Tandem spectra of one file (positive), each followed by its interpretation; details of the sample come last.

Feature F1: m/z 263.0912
263.0909=100 C14H15O5+ precursor
225.0415=7
217.0846=10 C13H13O3+
209.1174=8
203.0703=12 C12H11O3+
191.0334=52 C10H7O4+
105.9091=7
Call: Ion C14H15O5+, likely [M+H]+ of C14H14O5; structure open. Confidence 0.94. Eluted at 498 s.
Ranked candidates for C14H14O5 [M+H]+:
- 0.26 Khellactone, CC1(C)Oc2ccc3ccc(=O)oc3c2C(O)C1O
- 0.11 Rutaretin, CC(C)(O)C1Cc2cc3ccc(=O)oc3c(O)c2O1
- 0.09 CC1(C)Oc2ccc3c(=O)ccoc3c2C(O)C1O
- 0.05 Smyrindiol, CC(C)(O)C1Oc2cc3oc(=O)ccc3cc2C1O
- 0.03 CC1(C)Oc2cc3oc(=O)ccc3cc2C(O)C1O
- 0.46 not listed

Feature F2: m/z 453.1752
295.3565=5
291.0490=10 C14H11O7+
245.0805=5 C14H13O4+
244.0686=17
243.0656=9 C14H11O4+
227.0905=37 C11H15O5+
209.0804=49 C11H13O4+
191.0699=6 C11H11O3+
181.0854=17 C10H13O3+
181.0487=52 C9H9O4+
181.0129=23 C8H5O5+
177.0543=17 C10H9O3+
167.0707=5 C9H11O3+
163.0389=23 C9H7O3+
155.0700=100 C8H11O3+
153.0542=8 C8H9O3+
153.0183=39 C7H5O4+
149.0600=16 C9H9O2+
140.0466=49 C7H8O3+•
139.0388=7 C7H7O3+
138.0265=4
137.0232=23 C7H5O3+
135.0439=8 C8H7O2+
128.1335=5
123.0438=63 C7H7O2+
73.0283=7 C3H5O2+
Call: Composition C22H29O10+; not identified further. Class: Organooxygen compounds. Confidence 1.00. Eluted at 499 s.

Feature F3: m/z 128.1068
128.1069=48 C7H14NO+ precursor
111.0804=32 C7H11O+
111.0438=6
109.1012=34
109.0648=6
101.0594=9
99.0810=4 C6H11O+
93.0695=6 C7H9+
83.0854=100 C6H11+
83.0489=11 C5H7O+
82.0730=6
81.0696=28 C6H9+
73.0646=6 C4H9O+
71.0492=41 C4H7O+
70.9953=4
69.0699=69 C5H9+
67.0542=12 C5H7+
59.0492=11 C3H7O+
58.9190=4
57.0335=6 C3H5O+
55.0545=71 C4H7+
Call: Composition C7H14NO+; not identified further. Confidence 0.99. Eluted at 500 s.

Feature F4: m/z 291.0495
273.0385=23 C14H9O6+
255.0652=4
245.0814=7
245.0442=13 C13H9O5+
231.0284=22 C12H7O5+
182.0165=5
181.0128=100 C8H5O5+
163.0387=27 C9H7O3+
147.0441=4 C9H7O2+
139.0388=33 C7H7O3+
137.0230=12 C7H5O3+
135.0439=26 C8H7O2+
123.0439=87 C7H7O2+
111.0439=6 C6H7O2+
Call: Ion C14H11O7+, likely [M+H]+ of C14H10O7; structure open. Confidence 0.93. Eluted at 502 s.

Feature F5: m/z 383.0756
365.0710=4
345.7047=4
338.0708=4
337.0689=77 C19H13O6+
320.0623=13
319.0593=100 C19H11O5+
291.0657=16 C18H11O4+
288.2072=4
250.7384=4
249.0536=5 C16H9O3+
194.9851=4
162.0671=5
153.0196=4
137.0597=17 C8H9O2+
103.1163=4
95.8553=3
94.9118=3
Call: Composition C20H15O8+; not identified further. Confidence 0.99. Eluted at 502 s.

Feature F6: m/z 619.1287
297.0600=8 C13H13O8+
287.0546=9 C15H11O6+
259.0598=15 C14H11O5+
171.0286=13 C7H7O5+
154.0216=3
153.0180=100 C7H5O4+
127.0388=8 C6H7O3+
97.0283=6 C5H5O2+
81.0334=6 C5H5O+
Call: Composition C28H27O16+; not identified further. Confidence 0.99. Eluted at 503 s.

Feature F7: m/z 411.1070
393.0965=5 C22H17O7+
283.0594=14 C16H11O5+
272.0637=8
271.0594=100 C15H11O5+
259.0596=25 C14H11O5+
255.0654=7 C15H11O4+
243.0661=6
241.0493=25 C14H9O4+
231.0646=9 C13H11O4+
229.0497=5 C13H9O4+
218.0525=4
217.0491=53 C12H9O4+
213.0545=4
189.0546=5 C11H9O3+
163.0387=6 C9H7O3+
147.0436=3
139.0386=21 C7H7O3+
123.0438=32 C7H7O2+
Call: Composition C22H19O8+; not identified further. Confidence 1.00. Eluted at 504 s.

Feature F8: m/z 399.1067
272.0635=5
271.0594=62 C15H11O5+
260.0634=6
259.0595=99 C14H11O5+
255.0649=6 C15H11O4+
247.0594=26 C13H11O5+
243.0646=5 C14H11O4+
231.0647=21 C13H11O4+
230.0524=4
229.0491=77 C13H9O4+
217.0500=5 C12H9O4+
205.0493=12 C11H9O4+
201.0542=6 C12H9O3+
187.0388=4 C11H7O3+
175.0386=4
163.0385=25 C9H7O3+
161.0597=9 C10H9O2+
149.0591=8 C9H9O2+
149.0233=9 C8H5O3+
135.0437=4 C8H7O2+
127.0387=18 C6H7O3+
123.0438=100 C7H7O2+
111.0075=8 C5H3O3+
Call: Ion C21H19O8+, likely [M+H]+ of C21H18O8; structure open. Confidence 0.99. Eluted at 505 s.
Ranked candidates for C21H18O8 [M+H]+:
- 0.18 Oc1cc(O)c(C2c3ccc(O)cc3OC(c3ccc(O)c(O)c3)C2O)c(O)c1
- 0.09 Oc1ccc(C2c3c(O)cc(O)cc3OC(c3ccc(O)c(O)c3)C2O)c(O)c1
- 0.73 not listed

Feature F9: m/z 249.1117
249.1114=98 C14H17O4+ precursor
231.1011=14 C14H15O3+
221.1167=7 C13H17O3+
219.1006=3
216.0779=5
204.0778=15 C12H12O3+•
199.0743=5 C13H11O2+
189.0907=15 C12H13O2+
187.0747=24 C12H11O2+
176.1189=5
171.0797=7 C12H11O+
162.0988=5
161.0957=100 C11H13O+
160.1244=7
159.0801=39 C11H11O+
157.0645=7 C11H9O+
153.0695=3
145.0640=3
143.0850=5 C11H11+
141.0696=3
133.1010=6 C10H13+
133.0644=6 C9H9O+
131.0852=16 C10H11+
129.0700=8 C10H9+
118.0774=25 C9H10+•
101.0592=4
Call: Composition C14H17O4+; not identified further. Confidence 1.00. Eluted at 506 s.

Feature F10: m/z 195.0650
195.0650=37 C10H11O4+ precursor
178.0574=5
177.1638=20
177.0904=28
177.0543=100 C10H9O3+
167.0705=5 C9H11O3+
163.0751=68
163.0385=20 C9H7O3+
154.9666=5
153.0543=12 C8H9O3+
149.0593=37 C9H9O2+
149.0229=5 C8H5O3+
135.1163=4
135.0800=4
135.0443=18 C8H7O2+
133.0856=5
131.0492=10 C9H7O+
121.1010=13
121.0645=11 C8H9O+
119.0853=5
113.9635=33
113.9399=10
109.9586=12
109.0279=8 C6H5O2+
107.0852=6 C8H11+
107.0490=11 C7H7O+
103.0538=19 C8H7+
99.0440=17 C5H7O2+
95.0851=11 C7H11+
93.0693=4
89.0596=26
81.0697=6 C6H9+
81.0334=40 C5H5O+
75.0437=6 C3H7O2+
72.9370=4
55.0179=6 C3H3O+
Call: Ion C10H11O4+, likely [M+H]+ of C10H10O4; structure open. Confidence 0.77. Eluted at 508 s.

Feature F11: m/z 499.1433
297.0599=6 C13H13O8+
185.0805=36 C9H13O4+
171.0285=12 C7H7O5+
154.0216=7
153.0540=12 C8H9O3+
153.0179=100 C7H5O4+
127.0388=8 C6H7O3+
97.0282=6 C5H5O2+
81.0334=6 C5H5O+
Call: Ion C22H27O13+, likely [M+H]+ of C22H26O13; structure open. Class: Organooxygen compounds. Confidence 1.00. Eluted at 510 s.
Ranked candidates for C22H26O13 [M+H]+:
- 0.44 COc1cc(OC2OC(COC(=O)c3cc(O)c(O)c(O)c3)C(O)C(O)C2O)cc(OC)c1OC
- 0.03 COc1cc(OC)c(OC2OC(COC(=O)c3cc(O)c(O)c(O)c3)C(O)C(O)C2O)c(OC)c1
- 0.53 not listed

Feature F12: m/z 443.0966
407.0760=3
365.0648=7 C20H13O7+
315.0490=19 C16H11O7+
297.0388=18 C16H9O6+
287.0545=10 C15H11O6+
285.0387=38 C15H9O6+
274.0413=6
273.0387=80 C14H9O6+
271.0596=10 C15H11O5+
259.0594=3
245.0441=8 C13H9O5+
243.0650=4 C14H11O4+
231.0652=3
231.0287=14 C12H7O5+
181.0130=15 C8H5O5+
163.0389=5 C9H7O3+
153.0186=3
137.0232=19 C7H5O3+
124.0476=4
123.0438=100 C7H7O2+
Call: Composition C22H19O10+; not identified further. Confidence 1.00. Eluted at 510 s.

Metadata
Organisms in the study include: Aspergillaceae sp., Meruliaceae sp.
Acquired on: Q Exactive Plus
Material: unwetted wood shavings
Extract: 50/50 methanol/water
Dataset: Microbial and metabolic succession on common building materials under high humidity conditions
